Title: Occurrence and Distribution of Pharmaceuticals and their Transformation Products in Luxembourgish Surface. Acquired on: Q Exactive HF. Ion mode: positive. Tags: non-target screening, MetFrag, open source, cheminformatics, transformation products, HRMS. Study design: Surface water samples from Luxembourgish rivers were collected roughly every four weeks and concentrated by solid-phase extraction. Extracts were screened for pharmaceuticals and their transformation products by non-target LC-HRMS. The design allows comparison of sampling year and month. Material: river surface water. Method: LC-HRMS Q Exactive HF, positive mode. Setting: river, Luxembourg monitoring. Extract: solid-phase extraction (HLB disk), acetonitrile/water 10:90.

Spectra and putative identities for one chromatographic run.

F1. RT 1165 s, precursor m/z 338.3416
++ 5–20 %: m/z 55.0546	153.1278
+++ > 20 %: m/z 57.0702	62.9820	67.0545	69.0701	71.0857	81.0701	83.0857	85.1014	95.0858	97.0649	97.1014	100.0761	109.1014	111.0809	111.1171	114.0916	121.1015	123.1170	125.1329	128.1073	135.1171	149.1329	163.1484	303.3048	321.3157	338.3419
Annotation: Lipid FA 22:1 amide (C22H43NO, [M+H]+), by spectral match. Belongs to fatty acid amide.

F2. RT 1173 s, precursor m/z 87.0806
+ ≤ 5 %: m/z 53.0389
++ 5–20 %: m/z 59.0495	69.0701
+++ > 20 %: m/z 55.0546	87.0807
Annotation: Ion C5H11O+, likely [M+H]+ of C5H10O; structure open. Likely class: Organooxygen compounds.
Candidates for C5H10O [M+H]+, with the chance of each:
  Pentanal, CCCCC=O 0.06
  2-Pentanone, CCCC(C)=O 0.05
  Isovaleraldehyde, CC(C)CC=O 0.05
  other 0.84

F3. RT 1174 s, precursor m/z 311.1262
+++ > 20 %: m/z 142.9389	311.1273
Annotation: Unknown.

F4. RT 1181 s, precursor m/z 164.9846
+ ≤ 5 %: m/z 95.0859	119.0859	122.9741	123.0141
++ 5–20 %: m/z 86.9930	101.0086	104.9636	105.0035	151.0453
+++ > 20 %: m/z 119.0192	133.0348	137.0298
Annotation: Not annotated.

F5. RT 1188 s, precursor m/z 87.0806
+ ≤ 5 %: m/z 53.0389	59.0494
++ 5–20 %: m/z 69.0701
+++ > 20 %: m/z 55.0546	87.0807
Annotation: Ion C5H11O+, likely [M+H]+ of C5H10O; structure open. Likely class: Organooxygen compounds.
Candidates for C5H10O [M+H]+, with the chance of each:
  Pentanal, CCCCC=O 0.06
  2-Pentanone, CCCC(C)=O 0.05
  Isovaleraldehyde, CC(C)CC=O 0.05
  other 0.84

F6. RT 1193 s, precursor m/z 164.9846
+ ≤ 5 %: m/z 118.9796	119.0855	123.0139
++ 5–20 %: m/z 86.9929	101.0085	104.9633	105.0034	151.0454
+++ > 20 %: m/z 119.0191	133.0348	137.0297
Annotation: Not annotated.

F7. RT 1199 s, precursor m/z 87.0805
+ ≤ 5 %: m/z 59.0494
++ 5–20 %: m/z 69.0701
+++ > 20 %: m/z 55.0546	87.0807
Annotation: Ion C5H11O+, likely [M+H]+ of C5H10O; structure open. Likely class: Organooxygen compounds.
Candidates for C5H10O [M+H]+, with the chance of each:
  Pentanal, CCCCC=O 0.06
  2-Pentanone, CCCC(C)=O 0.05
  Isovaleraldehyde, CC(C)CC=O 0.05
  other 0.84

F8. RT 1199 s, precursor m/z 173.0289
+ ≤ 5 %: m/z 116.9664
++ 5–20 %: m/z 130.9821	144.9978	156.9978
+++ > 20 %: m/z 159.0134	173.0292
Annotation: Unknown.

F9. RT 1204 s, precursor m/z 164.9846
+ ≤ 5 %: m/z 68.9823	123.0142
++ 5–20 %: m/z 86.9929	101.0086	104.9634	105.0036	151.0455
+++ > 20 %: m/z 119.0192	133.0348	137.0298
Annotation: Unknown.

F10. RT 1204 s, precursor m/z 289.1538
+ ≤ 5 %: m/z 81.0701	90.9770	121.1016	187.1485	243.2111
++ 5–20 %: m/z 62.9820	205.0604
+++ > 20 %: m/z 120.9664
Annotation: Unknown.

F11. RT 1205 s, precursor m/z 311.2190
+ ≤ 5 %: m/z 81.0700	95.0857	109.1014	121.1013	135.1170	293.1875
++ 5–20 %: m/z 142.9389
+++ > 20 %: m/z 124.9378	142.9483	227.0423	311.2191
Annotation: Not annotated.

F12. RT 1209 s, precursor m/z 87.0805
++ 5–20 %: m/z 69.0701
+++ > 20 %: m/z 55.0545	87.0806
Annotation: Ion C5H11O+, likely [M+H]+ of C5H10O; structure open. Likely class: Organooxygen compounds.
Candidates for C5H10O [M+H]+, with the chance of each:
  Pentanal, CCCCC=O 0.06
  2-Pentanone, CCCC(C)=O 0.05
  Isovaleraldehyde, CC(C)CC=O 0.05
  other 0.84

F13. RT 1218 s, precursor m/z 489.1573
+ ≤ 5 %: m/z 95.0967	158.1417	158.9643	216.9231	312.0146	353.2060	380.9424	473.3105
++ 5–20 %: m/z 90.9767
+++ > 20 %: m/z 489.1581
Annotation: No confident match or formula.

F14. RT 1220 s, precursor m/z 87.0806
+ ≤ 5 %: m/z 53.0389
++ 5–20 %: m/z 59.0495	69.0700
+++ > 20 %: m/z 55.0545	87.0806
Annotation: Ion C5H11O+, likely [M+H]+ of C5H10O; structure open. Likely class: Organooxygen compounds.
Candidates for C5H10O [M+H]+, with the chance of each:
  Pentanal, CCCCC=O 0.06
  2-Pentanone, CCCC(C)=O 0.05
  Isovaleraldehyde, CC(C)CC=O 0.05
  other 0.84

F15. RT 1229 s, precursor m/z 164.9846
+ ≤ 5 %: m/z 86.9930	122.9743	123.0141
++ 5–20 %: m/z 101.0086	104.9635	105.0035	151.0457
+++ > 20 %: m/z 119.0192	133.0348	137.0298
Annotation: Unassigned.

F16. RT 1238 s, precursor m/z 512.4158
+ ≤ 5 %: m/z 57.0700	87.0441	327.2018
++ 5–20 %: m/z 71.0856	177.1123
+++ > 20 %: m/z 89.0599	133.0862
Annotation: Ion C26H58NO8+, likely [M+NH4]+ of C26H54O8; structure open. Likely class: Organooxygen compounds.
Candidates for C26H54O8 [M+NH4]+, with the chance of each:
  Dodecylheptaglycol, CCCCCCCCCCCCOCCOCCOCCOCCOCCOCCOCCO 0.32
  CCCCCCCCCCC(C)OCCOCCOCCOCCOCCOCCOCCO (in silico) 0.04
  other 0.64

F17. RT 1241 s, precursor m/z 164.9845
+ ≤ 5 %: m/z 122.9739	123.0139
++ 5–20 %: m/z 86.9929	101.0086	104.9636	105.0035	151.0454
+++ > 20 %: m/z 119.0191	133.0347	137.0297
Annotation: Not annotated.

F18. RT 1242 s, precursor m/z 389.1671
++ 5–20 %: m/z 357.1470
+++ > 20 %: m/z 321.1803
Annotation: Unassigned.

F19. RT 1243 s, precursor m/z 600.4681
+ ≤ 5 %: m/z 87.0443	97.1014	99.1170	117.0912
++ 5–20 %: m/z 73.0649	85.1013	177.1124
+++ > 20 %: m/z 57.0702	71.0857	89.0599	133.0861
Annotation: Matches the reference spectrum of Polidocanol. Formula C30H62O10, ion [M+NH4]+, structure CCCCCCCCCCCCOCCOCCOCCOCCOCCOCCOCCOCCOCCO. Chain, branch and double-bond positions are not determined. Class: Organic oxygen compounds / Organooxygen compounds.

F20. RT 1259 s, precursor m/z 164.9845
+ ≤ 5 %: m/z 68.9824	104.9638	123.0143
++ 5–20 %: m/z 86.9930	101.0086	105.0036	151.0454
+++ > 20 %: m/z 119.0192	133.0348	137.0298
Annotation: No confident match or formula.

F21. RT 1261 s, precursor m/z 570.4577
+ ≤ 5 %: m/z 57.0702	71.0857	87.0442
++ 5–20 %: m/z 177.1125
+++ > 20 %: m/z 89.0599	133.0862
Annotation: Ion C29H64NO9+, likely [M+NH4]+ of C29H60O9; structure open. Likely class: Organooxygen compounds.
Candidates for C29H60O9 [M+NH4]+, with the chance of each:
  CCCCCCCCCCCC(C)OCCOCCOCCOCCOCCOCCOCCOCCO 0.26
  CCCCCCCCCCCCCOCCOCCOCCOCCOCCOCCOCCOCCO 0.14
  CCCCCCCCCCC(CC)OCCOCCOCCOCCOCCOCCOCCOCCO (in silico) 0.04
  CCCCCCC(CCCCCC)OCCOCCOCCOCCOCCOCCOCCOCCO (in silico) 0.03
  other 0.53

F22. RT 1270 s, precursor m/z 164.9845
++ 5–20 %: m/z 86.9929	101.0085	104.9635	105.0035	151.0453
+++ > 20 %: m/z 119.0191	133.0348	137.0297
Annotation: No annotation.
